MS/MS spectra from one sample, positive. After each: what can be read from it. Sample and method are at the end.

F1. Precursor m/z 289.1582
(186.1320 | 100) = C10H20NS+
(116.0525 | 27) = C5H10NS+
(116.0167 | 22) = C4H6NOS+
(128.1420 | 19) = C8H18N+
(140.1429 | 19) = C9H18N+
(152.1439 | 15) = C10H18N+
(169.1043 | 11) = C10H17S+
(86.9899 | 7) = C3H3OS+
(187.1358 | 6)
(289.1551 | 6) = C13H25N2O3S+ precursor
(107.0841 | 6) = C8H11+
(272.1360 | 6)
(143.0857 | 6) = C11H11+
(130.0523 | 5)
(126.1264 | 5) = C8H16N+
(87.0285 | 4)
(88.0213 | 4) = C3H6NS+
(99.0271 | 4) = C5H7S+
(101.0428 | 4)
(165.0938 | 4)
(74.0068 | 4)
(81.0707 | 4)
(144.0101 | 3)
(177.0312 | 3)
(231.1243 | 3)
(188.1294 | 3)
(145.0594 | 3)
(109.1005 | 3)
Assignment: Ion C13H25N2O3S+, likely [M+H]+ of C13H24N2O3S; structure open. Class: Carboxylic acids and derivatives. Observed at 279 s.
Ranked candidates for C13H24N2O3S [M+H]+: 44% 2-[(2-heptyl-1,3-thiazolidine-4-carbonyl)amino]acetic acid, CCCCCCCC1NC(C(=O)NCC(=O)O)CS1; 8% CCCCCC=CCNC(CS)C(=O)NCC(=O)O (in silico); 48% none of these

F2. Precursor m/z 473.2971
(215.1393 | 100) = C10H19N2O3+
(243.1340 | 82) = C11H19N2O4+
(86.0968 | 73) = C5H12N+
(201.1236 | 60) = C9H17N2O3+
(229.1186 | 55) = C10H17N2O4+
(197.1286 | 32) = C10H17N2O2+
(428.2610 | 30)
(231.1700 | 27) = C11H23N2O3+
(132.1016 | 21) = C6H14NO2+
(242.1498 | 20) = C11H20N3O3+
(185.1649 | 19) = C10H21N2O+
(120.0804 | 18)
(102.0548 | 17) = C4H8NO2+
(245.1861 | 17) = C12H25N2O3+
(143.1180 | 15) = C7H15N2O+
(183.1124 | 15) = C9H15N2O2+
(229.1543 | 14) = C11H21N2O3+
(169.1335 | 13) = C9H17N2O+
(244.1371 | 11)
(72.0809 | 11) = C4H10N+
(228.1342 | 11) = C10H18N3O3+
(175.1190 | 10) = C6H15N4O2+
(216.1419 | 10)
(230.1222 | 10)
(214.1548 | 9) = C10H20N3O2+
(200.1402 | 9) = C9H18N3O2+
(159.0909 | 9) = C10H11N2+
(171.1136 | 9) = C8H15N2O2+
Assignment: Ion C22H41N4O7+, likely [M+H]+ of C22H40N4O7; structure open. Observed at 200 s.

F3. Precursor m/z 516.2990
(126.0220 | 100) = C2H8NO3S+
(462.2670 | 89) = C26H40NO4S+ loss of 3 H2O
(337.2530 | 79)
(355.2635 | 36)
(480.2781 | 32) = C26H42NO5S+ loss of 2 H2O
(463.2708 | 29)
(319.2428 | 28)
(161.1329 | 25) = C12H17+
(208.0643 | 24) = C7H14NO4S+
(159.1171 | 24) = C12H15+
(338.2564 | 21)
(199.1483 | 16) = C15H19+
(147.1172 | 15) = C11H15+
(213.1641 | 14) = C16H21+
(173.1328 | 11) = C13H17+
(481.2804 | 10)
(227.1429 | 10) = C16H19O+
(356.2663 | 10)
(185.1328 | 10) = C14H17+
(175.1482 | 9) = C13H19+
(309.2589 | 9)
(300.1272 | 9) = C14H22NO4S+
(320.2459 | 9)
(177.1276 | 8) = C12H17O+
(464.2701 | 7)
(145.1012 | 7) = C11H13+
(288.1264 | 7) = C13H22NO4S+
(241.1589 | 7) = C17H21O+
Assignment: Ion C26H46NO7S+, likely [M+H]+ of C26H45NO7S; structure open. Class: Steroids and steroid derivatives. Observed at 234 s.
Ranked candidates for C26H45NO7S [M+H]+: 30% taurohyocholic acid, CC(CCC(=O)NCCS(=O)(=O)O)C1CCC2C3C(O)C(O)C4CC(O)CCC4(C)C3CCC12C; 5% CC(CCC(=O)NCCS(=O)(=O)O)C1CCC2C3(O)CCC4CC(O)CCC4(C)C3CC(O)C12C; 3% CC(CCC(=O)NCCS(=O)(=O)O)C1CCC2C3CC(O)C4CC(O)CCC4(C)C3CC(O)C12C; 62% none of these

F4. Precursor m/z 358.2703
(86.0966 | 100) = C5H12N+
(199.1813 | 47) = C11H23N2O+
(120.0809 | 30)
(110.0715 | 26) = C5H8N3+
(201.1069 | 10)
(338.1852 | 9)
(245.1859 | 8) = C12H25N2O3+
(87.1000 | 6)
(173.1285 | 6) = C8H17N2O2+
(200.1851 | 5)
(320.1675 | 4)
(193.1084 | 4)
(132.1031 | 4) = C6H14NO2+
(251.1507 | 4)
(166.0932 | 4)
(121.0833 | 3)
(239.1134 | 3)
(227.1758 | 3)
(147.1117 | 3)
(221.1045 | 3)
(159.0899 | 3)
(70.0653 | 3)
(130.0856 | 3)
(166.0601 | 3)
(103.0543 | 3)
(234.1270 | 2)
(156.0852 | 2)
(290.1588 | 2)
Assignment: Ion C18H36N3O4+, likely [M+H]+ of C18H35N3O4; structure open. Observed at 211 s.

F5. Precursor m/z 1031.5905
(480.2778 | 100)
(462.2671 | 42)
(481.2813 | 29)
(498.2883 | 18)
(463.2711 | 12)
(516.2986 | 10)
(482.2802 | 9)
(126.0221 | 7) = C2H8NO3S+
(337.2524 | 7)
(355.2630 | 6)
(499.2921 | 6)
(1031.5897 | 3) = C52H91N2O14S2+ precursor
(464.2712 | 3)
(517.3025 | 3)
(373.2749 | 2)
(338.2557 | 2)
(483.2792 | 2)
(450.2678 | 2)
(500.2902 | 1)
(356.2675 | 1)
(319.2417 | 1)
Assignment: Ion formula C52H91N2O14S2+; adduct and structure open. Class: Steroids and steroid derivatives. Observed at 237 s.
Ranked candidates for C26H45NO7S [2M+H]+: 30% taurohyocholic acid, CC(CCC(=O)NCCS(=O)(=O)O)C1CCC2C3C(O)C(O)C4CC(O)CCC4(C)C3CCC12C; 70% none of these

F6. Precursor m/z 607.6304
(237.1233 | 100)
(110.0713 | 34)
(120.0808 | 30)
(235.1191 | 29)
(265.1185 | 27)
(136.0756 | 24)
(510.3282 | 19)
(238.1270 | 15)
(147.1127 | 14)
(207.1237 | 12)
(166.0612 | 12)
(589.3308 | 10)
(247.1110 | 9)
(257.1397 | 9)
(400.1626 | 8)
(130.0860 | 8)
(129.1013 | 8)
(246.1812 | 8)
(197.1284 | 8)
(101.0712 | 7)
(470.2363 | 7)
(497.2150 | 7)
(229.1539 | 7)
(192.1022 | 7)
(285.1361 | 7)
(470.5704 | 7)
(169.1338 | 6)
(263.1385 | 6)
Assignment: No annotation. Observed at 209 s.

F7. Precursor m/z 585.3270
(355.2629 | 100) = C24H35O2+
(337.2515 | 39)
(373.2741 | 37) = C24H37O3+
(356.2655 | 25)
(374.2791 | 15)
(513.2824 | 14) = C30H41O7+ loss of H8O4
(338.2569 | 14)
(159.1162 | 13) = C12H15+
(319.2411 | 12) = C24H31+
(531.2945 | 11) = C30H43O8+ loss of 3 H2O
(159.0916 | 9)
(133.1022 | 9) = C10H13+
(550.2450 | 9)
(229.1569 | 8) = C16H21O+
(147.1182 | 8) = C11H15+
(532.2956 | 8)
(197.1320 | 8) = C15H17+
(141.0183 | 7) = C6H5O4+
(161.1320 | 7) = C12H17+
(353.2474 | 7)
(558.0170 | 7)
(136.0743 | 6)
(173.1305 | 5)
(255.2099 | 5) = C19H27+
(211.1406 | 5)
(213.1629 | 5) = C16H21+
(343.2670 | 5) = C23H35O2+
(195.1402 | 5) = C12H19O2+
Assignment: Ion formula C30H49O11+; adduct and structure open. Observed at 261 s.
Ranked candidates for C30H48O11 [M+H]+: 8% hyocholoyl-24-O-(beta-glucuronate), CC(CCC(=O)OC1OC(C(=O)O)C(O)C(O)C1O)C1CCC2C3C(O)C(O)C4CC(O)CCC4(C)C3CCC12C; 7% choloyl-24-O-(beta-glucuronate), CC(CCC(=O)OC1OC(C(=O)O)C(O)C(O)C1O)C1CCC2C3C(O)CC4CC(O)CCC4(C)C3CC(O)C12C; 4% Cholic acid glucuronide, CC(CCC(=O)O)C1CCC2C3C(O)CC4CC(OC5OC(C(=O)O)C(O)C(O)C5O)CCC4(C)C3CC(O)C12C; 81% none of these

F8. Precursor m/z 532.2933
(478.2617 | 100) = C26H40NO5S+ loss of 3 H2O
(126.0219 | 35) = C2H8NO3S+
(479.2641 | 33)
(159.0921 | 25)
(335.2379 | 25)
(460.2510 | 24) = C26H38NO4S+ loss of H8O4
(307.2427 | 22)
(253.1953 | 19) = C19H25+
(301.1552 | 17)
(213.1627 | 15) = C16H21+
(224.0589 | 12) = C7H14NO5S+
(199.1474 | 12) = C15H19+
(159.1165 | 10) = C12H15+
(197.1321 | 10) = C15H17+
(353.2475 | 9)
(480.2641 | 9)
(461.2554 | 8)
(227.1790 | 8) = C17H23+
(350.1422 | 8)
(145.1010 | 7) = C11H13+
(171.1171 | 7) = C13H15+
(318.1809 | 7)
(325.2526 | 7)
(185.1651 | 6)
(281.2267 | 6) = C21H29+
(254.1982 | 6)
(308.2459 | 6)
(336.2409 | 6)
Assignment: Ion C26H46NO8S+, likely [M+H]+ of C26H45NO8S; structure open. Class: Steroids and steroid derivatives. Observed at 246 s.
Ranked candidates for C26H45NO8S [M+H]+: 45% CC(CC(O)C(=O)NCCS(=O)(=O)O)C1CCC2C3C(O)CC4CC(O)CCC4(C)C3CC(O)C12C; 7% CC(CC(O)C(=O)NCCS(=O)(=O)O)C1CC(O)C2C3C(O)CC4CC(O)CCC4(C)C3CCC12C; 48% none of these

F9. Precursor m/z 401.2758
(143.1175 | 100) = C7H15N2O+
(159.0923 | 92) = C10H11N2+
(120.0805 | 69)
(86.0969 | 33) = C5H12N+
(132.0812 | 30) = C9H10N+
(130.0647 | 22) = C9H8N+
(201.1235 | 21) = C9H17N2O3+
(110.0719 | 20) = C5H8N3+
(171.1138 | 19) = C8H15N2O2+
(170.0596 | 19) = C11H8NO+
(72.0823 | 17) = C4H10N+
(136.0750 | 16)
(129.1010 | 15)
(185.0934 | 13) = C8H13N2O3+
(231.1696 | 13) = C11H23N2O3+
(147.1143 | 10) = C6H15N2O2+
(183.1143 | 10) = C9H15N2O2+
(144.1205 | 9)
(173.1283 | 9) = C8H17N2O2+
(70.0671 | 8) = C4H8N+
(255.1421 | 8)
(156.0809 | 8) = C11H10N+
(286.1349 | 7)
(158.0867 | 7)
(130.0846 | 7)
(244.1625 | 7)
(187.1073 | 6) = C8H15N2O3+
(199.1803 | 6) = C11H23N2O+
Assignment: Ion C19H37N4O5+, likely [M+H]+ of C19H36N4O5; structure open. Observed at 211 s.
Ranked candidates for C19H36N4O5 [M+H]+: 7% CC(C)CC(NC(=O)C(NC(=O)C(CC(C)C)NC(=O)CN)C(C)C)C(=O)O (in silico); 3% CCC(C)C(NC(=O)C(NC(=O)C(CC(C)C)NC(=O)CN)C(C)C)C(=O)O (in silico); 90% none of these

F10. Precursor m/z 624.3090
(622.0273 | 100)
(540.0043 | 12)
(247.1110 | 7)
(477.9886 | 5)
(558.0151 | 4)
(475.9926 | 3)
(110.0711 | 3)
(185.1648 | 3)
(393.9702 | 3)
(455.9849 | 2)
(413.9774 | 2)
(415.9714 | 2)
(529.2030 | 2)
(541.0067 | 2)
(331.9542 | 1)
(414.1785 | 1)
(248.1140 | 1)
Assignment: Not annotated. Observed at 269 s.

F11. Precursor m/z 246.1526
(142.1593 | 100) = C9H20N+
(200.1472 | 63) = C11H22NS+ loss of CH2O2
(229.1265 | 23) = C12H21O2S+ loss of NH3
(246.1527 | 23) = C12H24NO2S+ precursor
(104.9996 | 19) = C3H5O2S+
(86.9904 | 19) = C3H3OS+
(58.9972 | 18)
(81.0706 | 16) = C6H9+
(116.0521 | 13) = C5H10NS+
(87.0264 | 13) = C4H7S+
(154.1595 | 10) = C10H20N+ loss of C2H4O2S
(166.1597 | 9) = C11H20N+ loss of CH4O2S
(99.0265 | 8) = C5H7S+
(143.1621 | 8)
(101.0422 | 8) = C5H9S+
(183.1213 | 7) = C11H19S+ loss of CH5NO2
(83.0857 | 6) = C6H11+
(88.0224 | 6) = C3H6NS+
(201.1508 | 5)
(120.0124 | 4) = C3H6NO2S+
(88.0375 | 4) = C3H6NO2+
(123.1187 | 4) = C9H15+
(95.0864 | 4) = C7H11+
(79.0545 | 4)
(157.1055 | 4)
(152.1437 | 3)
(69.0710 | 3)
(230.1297 | 3)
Assignment: Ion formula C12H24NO2S+; adduct and structure open. Class: Carboxylic acids and derivatives. Observed at 278 s.

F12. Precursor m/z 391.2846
(355.2638 | 100) = C24H35O2+ loss of 2 H2O
(159.1171 | 53) = C12H15+
(161.1326 | 33) = C12H17+
(147.1169 | 33) = C11H15+
(135.1168 | 25) = C10H15+
(173.1327 | 22) = C13H17+
(356.2666 | 21)
(133.1013 | 18) = C10H13+
(199.1490 | 17) = C15H19+
(145.1012 | 17) = C11H13+
(213.1631 | 17) = C16H21+
(149.1326 | 16) = C11H17+
(337.2529 | 15) = C24H33O+ loss of 3 H2O
(121.1012 | 14) = C9H13+
(119.0853 | 14) = C9H11+
(195.1383 | 13) = C12H19O2+
(177.1277 | 13) = C12H17O+
(131.0854 | 13) = C10H11+
(109.1010 | 12) = C8H13+
(185.1335 | 12) = C14H17+
(254.2032 | 11)
(105.0697 | 11) = C8H9+
(107.0858 | 10) = C8H11+
(193.1225 | 9) = C12H17O2+
(373.2735 | 9) = C24H37O3+ loss of H2O
(227.1792 | 9) = C17H23+
(175.1479 | 9) = C13H19+
(187.1484 | 8) = C14H19+
Assignment: Ion C24H39O4+, likely [M+H]+ of C24H38O4; structure open. Observed at 287 s.
Ranked candidates: 16% CC(CCC(=O)O)C1CCC2C3CC(=O)C4CC(O)CCC4(C)C3CCC12C as [M+H]+; 6% 3beta,7beta-Dihydroxychol-5-en-24-oic Acid, CC(CCC(=O)O)C1CCC2C3C(O)C=C4CC(O)CCC4(C)C3CCC12C as [M+H]+; 4% Muricholic acid, CC(CCC(=O)O)C1CCC2C3C(O)C(O)C4CC(O)CCC4(C)C3CCC12C as [M+H-H2O]+; 4% 12alpha-hydroxy-3-oxo-5beta-cholan-24-oate, CC(CCC(=O)O)C1CCC2C3CCC4CC(=O)CCC4(C)C3CC(O)C12C as [M+H]+; 70% none of these

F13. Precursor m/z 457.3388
(185.1650 | 100) = C10H21N2O+
(86.0970 | 92) = C5H12N+
(199.1809 | 57) = C11H23N2O+
(213.1603 | 47) = C11H21N2O2+
(245.1866 | 35) = C12H25N2O3+
(227.1762 | 28) = C12H23N2O2+
(231.1709 | 15) = C11H23N2O3+
(186.1694 | 14)
(72.0815 | 8) = C4H10N+
(132.1028 | 6) = C6H14NO2+
(200.1836 | 6)
(120.0803 | 6)
(214.1629 | 6)
(246.1882 | 5)
(87.1008 | 5)
(183.1507 | 5) = C10H19N2O+
(229.1553 | 4) = C11H21N2O3+
(70.0665 | 4)
(228.1786 | 3)
(110.0722 | 3)
(136.0775 | 2)
(159.0928 | 2)
(211.1433 | 2)
(201.1241 | 2)
(129.0991 | 2)
(326.2455 | 2)
(187.1444 | 2)
(197.1329 | 2)
Assignment: Ion formula C23H45N4O5+; adduct and structure open. Observed at 228 s.

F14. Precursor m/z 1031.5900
(480.2774 | 100)
(481.2808 | 32)
(462.2668 | 28)
(498.2875 | 9)
(482.2790 | 8)
(463.2701 | 7)
(355.2634 | 6)
(337.2532 | 5)
(126.0225 | 5) = C2H8NO3S+
(516.2986 | 3)
(499.2915 | 3)
(464.2691 | 2)
(1031.5886 | 2) = C52H91N2O14S2+ precursor
(356.2663 | 2)
(483.2819 | 2)
(517.3011 | 1)
(338.2576 | 1)
(514.3602 | 1)
(450.2673 | 1)
Assignment: Ion formula C52H91N2O14S2+; adduct and structure open. Class: Steroids and steroid derivatives. Observed at 240 s.
Ranked candidates for C26H45NO7S [2M+H]+: 30% taurohyocholic acid, CC(CCC(=O)NCCS(=O)(=O)O)C1CCC2C3C(O)C(O)C4CC(O)CCC4(C)C3CCC12C; 70% none of these

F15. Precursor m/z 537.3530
(337.2527 | 100) = C19H33N2O3+
(483.3223 | 69) = C29H43N2O4+ loss of 3 H2O
(147.0762 | 56) = C5H11N2O3+
(130.0497 | 33) = C5H8NO3+
(338.2558 | 30)
(319.2428 | 28)
(484.3243 | 25)
(129.0662 | 19) = C5H9N2O2+
(412.3057 | 14)
(501.3322 | 14) = C29H45N2O5+ loss of 2 H2O
(295.2054 | 13)
(227.1431 | 13) = C16H19O+
(213.1634 | 10) = C16H21+
(209.1329 | 10) = C16H17+
(320.2467 | 9)
(466.2993 | 9) = C29H40NO4+ loss of H9NO3
(355.2646 | 8) = C24H35O2+
(255.1749 | 7) = C18H23O+
(227.1805 | 6) = C17H23+
(229.1587 | 6) = C16H21O+
(199.1483 | 6) = C15H19+
(413.3094 | 6)
(148.0804 | 5)
(229.1182 | 5) = C10H17N2O4+
(295.2416 | 5)
(211.1482 | 5) = C16H19+
(225.1638 | 5) = C17H21+
(237.1646 | 5) = C18H21+
Assignment: C29H48N2O7, seen as [M+H]+. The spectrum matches Gln-CA, NC(=O)CCC(NC(=O)CCC(C)C1CCC2C3C(O)CC4CC(O)CCC4(C)C3CC(O)C12C)C(=O)O (MSI level 2). Observed at 275 s.

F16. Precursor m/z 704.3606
(229.1548 | 100) = C11H21N2O3+
(201.0872 | 74)
(276.1348 | 70) = C14H18N3O3+
(120.0808 | 54)
(476.2131 | 38)
(348.1551 | 36)
(165.1024 | 34) = C9H13N2O+
(365.1819 | 30)
(173.0923 | 24) = C7H13N2O3+
(339.2022 | 16)
(230.1581 | 13)
(277.1364 | 12)
(340.1887 | 10)
(477.2169 | 10)
(704.3601 | 9) = C33H50N7O10+ precursor
(101.0710 | 9) = C4H9N2O+
(209.0921 | 8) = C10H13N2O3+
(259.1074 | 8) = C14H15N2O3+
(349.1590 | 8)
(132.1022 | 8) = C6H14NO2+
(448.2189 | 8)
(366.1839 | 7)
(202.0897 | 7)
(357.2135 | 6)
(487.2559 | 6)
(405.1767 | 5)
(433.1703 | 5)
(121.0841 | 5)
Assignment: Ion C33H50N7O10+, likely [M+H]+ of C33H49N7O10; structure open. Class: Polypeptides. Observed at 204 s.

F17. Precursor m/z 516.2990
(126.0221 | 100) = C2H8NO3S+
(337.2529 | 72)
(462.2673 | 71) = C26H40NO4S+ loss of 3 H2O
(355.2636 | 28)
(319.2422 | 25)
(480.2777 | 25) = C26H42NO5S+ loss of 2 H2O
(161.1329 | 25) = C12H17+
(159.1171 | 23) = C12H15+
(208.0642 | 22) = C7H14NO4S+
(463.2705 | 22)
(338.2563 | 20)
(147.1174 | 15) = C11H15+
(199.1486 | 15) = C15H19+
(213.1644 | 13) = C16H21+
(173.1326 | 10) = C13H17+
(175.1485 | 10) = C13H19+
(185.1323 | 9) = C14H17+
(309.2584 | 9)
(356.2674 | 9)
(177.1273 | 8) = C12H17O+
(227.1434 | 8) = C16H19O+
(300.1265 | 8) = C14H22NO4S+
(145.1011 | 8) = C11H13+
(481.2815 | 8)
(175.1125 | 7) = C12H15O+
(133.1009 | 7) = C10H13+
(241.1589 | 7) = C17H21O+
(149.1322 | 7) = C11H17+
Assignment: Ion C26H46NO7S+, likely [M+H]+ of C26H45NO7S; structure open. Class: Steroids and steroid derivatives. Observed at 236 s.
Ranked candidates for C26H45NO7S [M+H]+: 30% taurohyocholic acid, CC(CCC(=O)NCCS(=O)(=O)O)C1CCC2C3C(O)C(O)C4CC(O)CCC4(C)C3CCC12C; 5% CC(CCC(=O)NCCS(=O)(=O)O)C1CCC2C3(O)CCC4CC(O)CCC4(C)C3CC(O)C12C; 3% CC(CCC(=O)NCCS(=O)(=O)O)C1CCC2C3CC(O)C4CC(O)CCC4(C)C3CC(O)C12C; 62% none of these

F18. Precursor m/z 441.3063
(229.1548 | 100) = C11H21N2O3+
(215.1394 | 52) = C10H19N2O3+
(86.0968 | 20) = C5H12N+
(185.1655 | 16) = C10H21N2O+
(70.0659 | 13) = C4H8N+
(230.1581 | 12)
(120.0807 | 8)
(199.1813 | 7) = C11H23N2O+
(129.1017 | 7)
(183.1493 | 6) = C10H19N2O+
(216.1424 | 6)
(173.1289 | 5) = C8H17N2O2+
(213.1597 | 4)
(110.0724 | 3)
(169.1336 | 3)
(211.1431 | 3)
(201.1247 | 3)
(197.1284 | 3)
(159.0917 | 3)
(136.0764 | 3)
(187.1435 | 2)
(132.1034 | 2)
(299.1361 | 2)
(242.1874 | 2)
(186.1674 | 2)
(72.0811 | 2)
(328.2242 | 2)
(270.1806 | 2)
Assignment: Ion C22H41N4O5+, likely [M+H]+ of C22H40N4O5; structure open. Observed at 204 s.

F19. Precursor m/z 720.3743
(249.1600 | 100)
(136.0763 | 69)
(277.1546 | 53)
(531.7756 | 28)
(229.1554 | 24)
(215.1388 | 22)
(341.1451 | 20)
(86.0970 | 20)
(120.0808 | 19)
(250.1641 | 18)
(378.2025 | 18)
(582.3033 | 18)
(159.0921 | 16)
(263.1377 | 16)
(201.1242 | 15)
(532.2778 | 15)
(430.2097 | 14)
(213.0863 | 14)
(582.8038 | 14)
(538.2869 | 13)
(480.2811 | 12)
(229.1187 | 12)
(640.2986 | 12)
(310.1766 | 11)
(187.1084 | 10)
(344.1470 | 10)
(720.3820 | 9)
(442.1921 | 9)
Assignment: No annotation. Observed at 229 s.

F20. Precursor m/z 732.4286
(415.2549 | 100)
(562.3227 | 29)
(120.0808 | 27)
(298.1767 | 26)
(185.0924 | 25) = C8H13N2O3+
(416.2590 | 24)
(280.1662 | 21) = C14H22N3O3+
(171.1129 | 16) = C8H15N2O2+
(231.1702 | 16) = C11H23N2O3+
(318.1836 | 14)
(332.1597 | 12)
(732.4287 | 11) = C36H58N7O9+ precursor
(563.3276 | 11)
(201.1238 | 10) = C9H17N2O3+
(167.0817 | 10) = C8H11N2O2+
(597.3389 | 10)
(314.1497 | 9)
(143.1173 | 9) = C7H15N2O+
(615.3492 | 8)
(417.2537 | 7)
(270.1814 | 7) = C13H24N3O3+
(245.1286 | 7) = C14H17N2O2+
(427.2343 | 7)
(173.1285 | 6) = C8H17N2O2+
(397.2438 | 6)
(484.2554 | 5)
(157.0981 | 5) = C7H13N2O2+
(299.1793 | 5)
Assignment: Ion C36H58N7O9+, likely [M+H]+ of C36H57N7O9; structure open. Observed at 238 s.

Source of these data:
Sample origin: Mus musculus
Instrument: impact
Study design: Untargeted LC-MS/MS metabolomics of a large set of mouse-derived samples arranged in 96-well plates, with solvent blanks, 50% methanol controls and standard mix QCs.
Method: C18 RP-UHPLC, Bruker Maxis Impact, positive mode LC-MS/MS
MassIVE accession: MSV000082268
